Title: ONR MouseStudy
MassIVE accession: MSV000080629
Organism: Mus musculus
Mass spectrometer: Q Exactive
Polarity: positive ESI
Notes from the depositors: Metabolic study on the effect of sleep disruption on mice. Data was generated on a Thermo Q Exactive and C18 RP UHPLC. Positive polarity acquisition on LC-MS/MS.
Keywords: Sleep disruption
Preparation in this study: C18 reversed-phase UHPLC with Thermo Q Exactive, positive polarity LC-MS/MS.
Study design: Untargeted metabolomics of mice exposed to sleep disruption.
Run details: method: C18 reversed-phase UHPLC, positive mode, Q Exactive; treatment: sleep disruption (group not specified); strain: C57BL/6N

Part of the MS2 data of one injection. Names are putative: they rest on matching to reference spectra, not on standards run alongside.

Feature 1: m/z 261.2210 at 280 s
# major, >50%
261.2210 [C18H29O+ (precursor)]
# moderate, 15-50%
67.0546 [C5H7+] 81.0700 [C6H9+] 93.0699 [C7H9+] 95.0855 [C7H11+] 107.0855 [C8H11+] 110.0601 121.1012 128.0706 133.1011 135.1168 [C10H15+] 147.1168 [C11H15+] 161.1325 [C12H17+] 173.1326 [C13H17+ (C5H12O lost)] 200.0917 243.2107 [C18H27+ (H2O lost)]
# minor, <15%
109.1012 [C8H13+] 119.0854 [C9H11+] 131.0854 [C10H11+] 145.1010 [C11H13+] 225.1316 242.1027
Assignment: Composition C18H29O+; not identified further. Estimated probability 1.00.

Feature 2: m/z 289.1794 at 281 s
# major, >50%
121.1012 123.0803 [C8H11O+] 169.0862 [C9H13O3+] 271.1689 [C18H23O2+ (H2O lost)] 289.1794 [C18H25O3+ (precursor)]
# moderate, 15-50%
95.0855 [C7H11+] 107.0855 [C8H11+] 151.0754 [C9H11O2+] 159.1168 [C12H15+] 225.1637 [C17H21+ (CH2O2 + H2O lost)] 243.1745 [C17H23O+ (CH2O2 lost)] 272.1727
# minor, <15%
81.0699 [C6H9+] 93.0699 [C7H9+] 109.1012 [C8H13+] 111.0804 [C7H11O+] 122.1043 133.1010 165.1637 [C12H21+] 189.1638 [C14H21+] 226.1665 256.1399
Assignment: Composition C18H25O3+; not identified further. Estimated probability 0.99.

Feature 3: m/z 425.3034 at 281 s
# major, >50%
161.1326 [C12H17+] 163.1482 [C12H19+] 175.1482 [C13H19+] 189.1637 [C14H21+]
# moderate, 15-50%
81.0701 [C6H9+] 95.0855 [C7H11+] 105.0699 [C8H9+] 107.0855 [C8H11+] 109.1011 [C8H13+] 119.0856 [C9H11+] 121.1012 133.1012 135.1169 [C10H15+] 147.1168 [C11H15+] 149.1327 [C11H17+] 159.1169 [C12H15+] 173.1326 [C13H17+] 177.1638 [C13H21+] 187.1481 [C14H19+] 203.1432 [C14H19O+] 231.1381 [C15H19O2+] 425.2982
Assignment: Composition C28H41O3+; not identified further. Estimated probability 1.00.

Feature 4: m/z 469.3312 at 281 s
# major, >50%
95.0855 [C7H11+] 135.1168 [C10H15+]
# moderate, 15-50%
81.0701 [C6H9+] 85.0285 [C4H5O2+] 107.0856 [C8H11+] 109.1012 [C8H13+] 111.0805 [C7H11O+] 119.0855 [C9H11+] 121.1012 123.1168 [C9H15+] 133.1012 145.1012 [C11H13+] 147.1168 [C11H15+] 149.0963 [C10H13O+] 149.1325 [C11H17+] 159.1170 [C12H15+] 161.1325 [C12H17+] 173.1327 [C13H17+] 185.1325 [C14H17+] 189.1638 [C14H21+] 275.1641 [C17H23O3+] 451.3210 [C30H43O3+ (H2O lost)]
Assignment: Composition C30H45O4+; not identified further. Likely class: Prenol lipids. Estimated probability 1.00.

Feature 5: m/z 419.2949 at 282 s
# major, >50%
145.1012 [C11H13+] 173.1324 [C13H17+] 187.1482 [C14H19+] 199.1479 [C15H19+] 419.2922 [C29H39O2+ (precursor)]
# moderate, 15-50%
67.0546 [C5H7+] 81.0701 [C6H9+] 95.0856 [C7H11+] 107.0856 [C8H11+] 109.1014 [C8H13+] 119.0854 [C9H11+] 121.1012 131.0856 [C10H11+] 133.1010 157.1010 [C12H13+] 159.1171 [C12H15+] 161.1326 [C12H17+] 171.1168 [C13H15+] 183.1161 [C14H15+] 185.1325 [C14H17+] 201.1637 [C15H21+] 213.1636 [C16H21+]
Assignment: Composition C29H39O2+; not identified further. Estimated probability 0.91.

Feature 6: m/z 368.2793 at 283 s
# major, >50%
85.0285 [C4H5O2+]
# moderate, 15-50%
60.0813 [C3H10N+] 368.2809 [C21H38NO4+ (precursor)]
# minor, <15%
81.0701 [C6H9+] 86.0319 95.0855 [C7H11+] 109.1012 [C8H13+] 189.1640 [C14H21+]
Assignment: Composition C21H38NO4+; not identified further. Likely class: Fatty Acyls. Estimated probability 1.00.

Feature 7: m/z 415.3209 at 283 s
# major, >50%
95.0856 [C7H11+] 397.3096 [C27H41O2+ (H2O lost)]
# moderate, 15-50%
81.0701 [C6H9+] 93.0700 [C7H9+] 97.1014 [C7H13+] 105.0699 [C8H9+] 107.0856 [C8H11+] 109.1012 [C8H13+] 119.0854 [C9H11+] 121.1013 133.1012 135.1168 [C10H15+] 145.1013 [C11H13+] 147.1170 [C11H15+] 149.1326 [C11H17+] 159.1170 [C12H15+] 161.1326 [C12H17+] 173.1326 [C13H17+] 175.1482 [C13H19+] 255.2109 [C19H27+] 357.2795 [C24H37O2+ (C3H6O lost)] 398.3136
Assignment: Composition C27H43O3+; not identified further. Estimated probability 1.00.

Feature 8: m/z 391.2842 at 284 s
# major, >50%
145.1012 [C11H13+] 309.2569 [C23H33+ (CH6O4 lost)] 355.2632 [C24H35O2+ (2 H2O lost)]
# moderate, 15-50%
149.1325 [C11H17+] 310.2602 337.2522 [C24H33O+ (3 H2O lost)] 356.2666 373.2738 [C24H37O3+ (H2O lost)]
# minor, <15%
81.0700 [C6H9+] 95.0855 [C7H11+] 107.0855 [C8H11+] 109.1012 [C8H13+] 147.1167 [C11H15+] 159.1169 [C12H15+] 161.1324 [C12H17+] 199.1479 [C15H19+] 201.1636 [C15H21+] 213.1637 [C16H21+] 215.1796 [C16H23+] 227.1792 [C17H23+] 319.2416 [C24H31+ (H8O4 lost)] 374.2773
Assignment: Level 2: 12-Ketolithocholic acid | C24H38O4 | [M+H]+ | CC(CCC(=O)O)C1CCC2C3CCC4CC(O)CCC4(C)C3CC(=O)C12C. (Lipids and lipid-like molecules > Steroids and steroid derivatives)

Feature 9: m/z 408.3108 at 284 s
# major, >50%
309.2569 [C23H33+ (CH9NO4 lost)] 355.2633 [C24H35O2+ (2 H2O + NH3 lost)] 373.2739 [C24H37O3+ (H2O + NH3 lost)]
# moderate, 15-50%
145.1012 [C11H13+] 149.1325 [C11H17+] 310.2603 337.2523 [C24H33O+ (H9NO3 lost)] 356.2665 374.2772 391.2843 [C24H39O4+ (NH3 lost)]
# minor, <15%
81.0700 [C6H9+] 107.0855 [C8H11+] 109.1012 [C8H13+] 147.1168 [C11H15+] 159.1168 [C12H15+] 199.1480 [C15H19+] 201.1637 [C15H21+] 213.1637 [C16H21+] 215.1795 [C16H23+] 245.1535 319.2415 338.2558
Assignment: Level 3: C24H38O4 | [M+NH4]+ | 12-Ketolithocholic acid or isomer | CC(CCC(=O)O)C1CCC2C3CCC4CC(O)CCC4(C)C3CC(=O)C12C. Class: Lipids and lipid-like molecules / Steroids and steroid derivatives.

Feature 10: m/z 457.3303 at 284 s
# major, >50%
85.0285 [C4H5O2+]
# moderate, 15-50%
60.0813 81.0700 [C6H9+] 95.0855 [C7H11+] 107.0855 [C8H11+] 109.1012 [C8H13+] 119.0855 [C9H11+] 121.1012 133.1012 135.1168 [C10H15+] 147.1169 [C11H15+] 149.1325 [C11H17+] 159.1169 [C12H15+] 161.1326 [C12H17+] 163.1482 [C12H19+] 173.1325 [C13H17+] 175.1481 [C13H19+] 187.1481 [C14H19+] 189.1637 [C14H21+] 315.2528 [C18H35O4+]
# minor, <15%
201.1637 [C15H21+] 291.1952 [C18H27O3+]
Assignment: Composition C29H45O4+; not identified further. Estimated probability 1.00.

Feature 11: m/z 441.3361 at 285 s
# major, >50%
85.0285 [C4H5O2+] 95.0855 [C7H11+] 107.0855 [C8H11+] 121.1012
# moderate, 15-50%
81.0701 [C6H9+] 93.0699 [C7H9+] 105.0698 [C8H9+] 109.1012 [C8H13+] 119.0856 [C9H11+] 133.1012 135.1169 [C10H15+] 145.1014 [C11H13+] 147.1168 [C11H15+] 149.1326 [C11H17+] 159.1169 [C12H15+] 161.1327 [C12H17+] 163.1482 [C12H19+] 173.1325 [C13H17+] 175.1481 [C13H19+] 187.1481 [C14H19+] 189.1637 [C14H21+] 441.3401 [C29H45O3+ (precursor)]
Assignment: Composition C29H45O3+; not identified further. Likely class: Prenol lipids. Estimated probability 1.00.

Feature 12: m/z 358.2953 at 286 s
# major, >50%
85.0285 [C4H5O2+]
# moderate, 15-50%
81.0701 [C6H9+] 84.0809 [C5H10N+] 95.0855 [C7H11+] 135.1168 [C10H15+] 358.2940 [C20H40NO4+ (precursor)]
# minor, <15%
60.0812 [C3H10N+] 67.0546 [C5H7+] 83.0857 [C6H11+] 93.0701 [C7H9+] 107.0856 [C8H11+] 109.1011 [C8H13+] 119.0856 [C9H11+] 121.1012 133.1010 147.1166 [C11H15+] 149.1324 [C11H17+] 161.1329 [C12H17+] 175.1483 [C13H19+] 215.1794 299.2204 [C17H31O4+ (C3H9N lost)] 323.2575 [C20H35O3+ (H2O + NH3 lost)]
Assignment: Fragments are those of a acylcarnitine. Mass fits CAR 13:0, C20H39NO4, as [M+H]+.

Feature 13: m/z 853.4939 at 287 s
# major, >50%
109.0285 [C6H5O2+] 127.0390 [C6H7O3+] 187.0603 [C8H11O5+]
# moderate, 15-50%
81.0336 [C5H5O+] 97.0284 [C5H5O2+] 169.0500 [C8H9O4+] 229.0707 [C10H13O6+] 247.0808 [C10H15O7+]
# minor, <15%
53.0392 [C4H5+] 69.0338 [C4H5O+] 85.0285 [C4H5O2+] 95.0856 [C7H11+] 99.0441 [C5H7O2+] 103.0388 [C4H7O3+] 110.0319 121.1012 135.1171 [C10H15+] 161.1326 [C12H17+] 201.1636 [C15H21+] 439.3569 [C30H47O2+] 447.3460 [C28H47O4+] 457.3660 [C30H49O3+]
Assignment: Ion C45H73O15+, likely [M+H]+ of C45H72O15; structure open. Estimated probability 0.96.

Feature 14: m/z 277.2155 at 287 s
# major, >50%
277.2158 [C18H29O2+ (precursor)]
# moderate, 15-50%
67.0546 [C5H7+] 71.0859 [C5H11+] 79.0544 [C6H7+] 81.0700 [C6H9+] 93.0699 [C7H9+] 95.0855 [C7H11+] 99.0806 [C6H11O+] 105.0702 [C8H9+] 107.0855 [C8H11+] 109.1014 [C8H13+] 119.0856 [C9H11+] 121.1011 133.1012 135.1168 [C10H15+] 149.1328 [C11H17+] 151.1119 [C10H15O+] 163.1120 [C11H15O+] 259.2052 [C18H27O+ (H2O lost)]
# minor, <15%
91.0544 [C7H7+] 147.1173 [C11H15+] 161.1324 [C12H17+]
Assignment: Composition C18H29O2+; not identified further. Estimated probability 1.00.

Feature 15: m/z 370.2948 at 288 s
# major, >50%
85.0285 [C4H5O2+] 147.1168 [C11H15+] 325.2524 370.2954 [C21H40NO4+ (precursor)]
# moderate, 15-50%
60.0812 [C3H10N+] 69.0702 [C5H9+] 145.1011 [C11H13+] 193.0494 353.2479
# minor, <15%
81.0700 [C6H9+] 97.1013 [C7H13+] 107.0855 [C8H11+] 109.1013 [C8H13+] 111.1168 [C8H15+] 159.1169 [C12H15+] 161.1327 [C12H17+] 171.0653 [C8H11O4+] 199.1480 [C15H19+] 209.1901 [C14H25O+] 268.2629 [C17H34NO+] 307.2418 335.2378
Assignment: acylcarnitine; CAR 14:1; C21H39NO4; [M+H]+.

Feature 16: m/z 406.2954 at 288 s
# major, >50%
325.2524 [C23H33O+ (CH7NO3 lost)] 371.2582 [C24H35O3+ (H2O + NH3 lost)]
# moderate, 15-50%
147.1168 [C11H15+] 326.2558 353.2476 [C24H33O2+ (2 H2O + NH3 lost)] 372.2617 389.2684 [C24H37O4+ (NH3 lost)]
# minor, <15%
107.0855 [C8H11+] 119.0856 [C9H11+] 145.1012 [C11H13+] 159.1169 [C12H15+] 161.1324 [C12H17+] 165.1276 [C11H17O+] 199.1483 [C15H19+] 211.1483 [C16H19+] 213.1638 [C16H21+] 307.2411 [C23H31+ (CH9NO4 lost)] 335.2370 [C24H31O+ (H9NO3 lost)] 354.2508 390.2715
Assignment: Ion C24H40NO4+, likely [M+NH4]+ of C24H36O4; structure open. Likely class: Steroids and steroid derivatives. Estimated probability 0.98.
Structure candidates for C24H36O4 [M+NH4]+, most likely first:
- 3,12-Diketocholanic acid, CC(CCC(=O)O)C1CCC2C3CCC4CC(=O)CCC4(C)C3CC(=O)C12C (45%)
- 3,7-Diketocholanic acid, CC(CCC(=O)O)C1CCC2C3C(=O)CC4CC(=O)CCC4(C)C3CCC12C (7%)
- something else (48%)

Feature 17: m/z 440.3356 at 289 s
# major, >50%
85.0285 [C4H5O2+] 440.3370 [C25H46NO5+ (precursor)]
# moderate, 15-50%
60.0813 [C3H10N+] 81.0701 [C6H9+] 95.0855 [C7H11+] 109.1012 [C8H13+] 121.1011
# minor, <15%
67.0546 [C5H7+] 93.0699 [C7H9+] 105.0699 [C8H9+] 107.0855 [C8H11+] 119.0856 [C9H11+] 123.1167 [C9H15+] 133.1011 135.1168 [C10H15+] 147.1168 [C11H15+] 149.0962 [C10H13O+] 149.1326 [C11H17+] 159.1170 [C12H15+] 161.1327 [C12H17+] 173.1326 [C13H17+] 189.1273 [C13H17O+]
Assignment: Level 3: CAR 18:2;O | C25H45NO5 | [M+H]+.

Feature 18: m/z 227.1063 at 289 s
# major, >50%
227.1069 [C15H15O2+ (precursor)]
# moderate, 15-50%
91.0543 [C7H7+] 117.0699 [C9H9+] 121.0647 [C8H9O+] 149.0598 [C9H9O2+ (C6H6 lost)]
# minor, <15%
69.0702 [C5H9+] 81.0700 [C6H9+] 83.0856 84.9598 90.9766 93.0699 [C7H9+] 95.0856 [C7H11+] 97.0285 [C5H5O2+] 105.0698 [C8H9+] 109.1012 129.0699 [C10H9+ (C5H6O2 lost)] 131.0858 [C10H11+ (C5H4O2 lost)] 135.0441 [C8H7O2+ (C7H8 lost)] 143.0861 [C11H11+ (C4H4O2 lost)] 162.0075 167.0854 [C13H11+ (C2H4O2 lost)] 212.0831 [C14H12O2+•]
Assignment: Composition C15H15O2+; not identified further. Estimated probability 1.00.

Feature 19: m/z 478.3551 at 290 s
# major, >50%
151.0754 [C9H11O2+] 191.1066 [C12H15O2+]
# moderate, 15-50%
81.0701 [C6H9+] 95.0855 [C7H11+] 109.1012 [C8H13+] 119.0855 [C9H11+] 133.1010 143.1068 [C8H15O2+] 149.0961 [C10H13O+] 205.1224 [C13H17O2+] 437.1938
# minor, <15%
93.0698 [C7H9+] 105.0702 [C8H9+] 107.0855 [C8H11+] 120.0890 121.1011 125.0962 [C8H13O+] 145.1012 [C11H13+] 159.1167 [C12H15+] 189.1277 [C13H17O+] 192.1099 201.1634 [C15H21+]
Assignment: Ion C28H48NO5+, likely [M+NH4]+ of C28H44O5; structure open. Estimated probability 0.98.

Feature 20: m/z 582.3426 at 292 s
# major, >50%
146.0601 [C9H8NO+] 192.0654 [C10H10NO3+]
# moderate, 15-50%
174.0550 [C10H8NO2+]
# minor, <15%
147.0635 175.0585 193.0688
Assignment: Ion C34H48NO7+, likely [M+H]+ of C34H47NO7; structure open. Estimated probability 0.96.
Structure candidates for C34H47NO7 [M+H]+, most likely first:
- CC(CCC(=O)O)C1CCC2C3C(O)CC4CC(OC(=O)CC5C(=O)Nc6ccccc65)CCC4(C)C3CC(O)C12C (in silico) (17%)
- something else (83%)

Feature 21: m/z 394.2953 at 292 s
# major, >50%
85.0285 [C4H5O2+] 394.2953 [C23H40NO4+ (precursor)]
# moderate, 15-50%
60.0812 [C3H10N+]
# minor, <15%
67.0546 [C5H7+] 69.0702 [C5H9+] 79.0544 [C6H7+] 81.0700 [C6H9+] 86.0318 93.0699 [C7H9+] 95.0855 [C7H11+] 107.0855 [C8H11+] 109.1011 [C8H13+] 121.1012 135.1168 [C10H15+] 144.1018 [C7H14NO2+] 157.0496 [C7H9O4+] 191.1794 [C14H23+]
Assignment: Composition C23H40NO4+; not identified further. Likely class: Fatty Acyls. Estimated probability 1.00.

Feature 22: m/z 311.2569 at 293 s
# major, >50%
67.0546 [C5H7+] 81.0700 [C6H9+] 95.0855 [C7H11+] 109.1012 [C8H13+]
# moderate, 15-50%
69.0702 [C5H9+] 79.0545 [C6H7+] 83.0856 [C6H11+] 93.0699 [C7H9+] 97.1013 [C7H13+] 107.0854 [C8H11+] 121.1011 123.1169 [C9H15+] 133.1011 135.1167 [C10H15+] 147.1170 [C11H15+] 161.1325 [C12H17+]
# minor, <15%
55.0547 [C4H7+] 91.0541 [C7H7+] 105.0699 [C8H9+] 119.0853 [C9H11+] 261.2214 [C18H29O+ (CH6O2 lost)] 279.2309 [C18H31O2+ (CH4O lost)]
Assignment: Composition C19H35O3+; not identified further. Likely class: Fatty Acyls. Estimated probability 1.00.

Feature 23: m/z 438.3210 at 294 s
# major, >50%
438.3212 [C25H44NO5+ (precursor)]
# moderate, 15-50%
60.0812 [C3H10N+] 67.0546 [C5H7+] 81.0700 [C6H9+] 85.0285 [C4H5O2+] 95.0855 [C7H11+] 109.1012 [C8H13+] 119.0855 [C9H11+] 121.1011 133.1011
# minor, <15%
69.0702 [C5H9+] 71.0494 [C4H7O+] 79.0544 [C6H7+] 91.0542 [C7H7+] 93.0699 [C7H9+] 105.0699 [C8H9+] 107.0855 [C8H11+] 135.1167 [C10H15+] 147.1167 [C11H15+] 161.1326 [C12H17+] 175.1480 [C13H19+] 217.1951 [C16H25+]
Assignment: Level 3: CAR 18:3;O | C25H43NO5 | [M+H]+. Only the carbons, unsaturation and extra oxygens of the chain are known.

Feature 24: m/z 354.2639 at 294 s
# major, >50%
354.2642 [C20H36NO4+ (precursor)]
# moderate, 15-50%
60.0448 [C2H6NO+] 67.0547 [C5H7+] 81.0700 [C6H9+] 93.0698 [C7H9+] 95.0856 [C7H11+] 107.0856 [C8H11+] 109.1010 [C8H13+] 119.0857 [C9H11+] 121.1012 133.1010 135.1167 [C10H15+] 147.1168 [C11H15+] 149.1328 [C11H17+] 154.1222 [C9H16NO+] 159.1168 [C12H15+] 277.2151 [C18H29O2+ (C2H7NO2 lost)] 294.2426 [C18H32NO2+ (C2H4O2 lost)] 312.2534 [C18H34NO3+ (C2H2O lost)]
# minor, <15%
69.0702 [C5H9+] 83.0856 [C6H11+] 105.0702 [C8H9+]
Assignment: Composition C20H36NO4+; not identified further. Estimated probability 1.00.

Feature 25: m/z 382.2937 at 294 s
# major, >50%
85.0285 [C4H5O2+] 382.2944 [C22H40NO4+ (precursor)]
# moderate, 15-50%
69.0703 [C5H9+] 81.0701 [C6H9+] 84.0809 [C5H10N+] 95.0856 [C7H11+] 109.1012 [C8H13+]
# minor, <15%
59.0496 [C3H7O+] 60.0812 [C3H10N+] 67.0545 [C5H7+] 97.1013 [C7H13+] 107.0856 [C8H11+] 121.1012 123.1168 [C9H15+] 133.1014 135.1166 [C10H15+] 147.1169 [C11H15+] 203.1794 [C15H23+] 221.1899 [C15H25O+] 255.2108 [C19H27+] 323.2216 [C19H31O4+ (C3H9N lost)] 365.3224
Assignment: acylcarnitine; CAR 15:2; C22H39NO4; [M+H]+. The chain is known only by its carbons and double bonds.
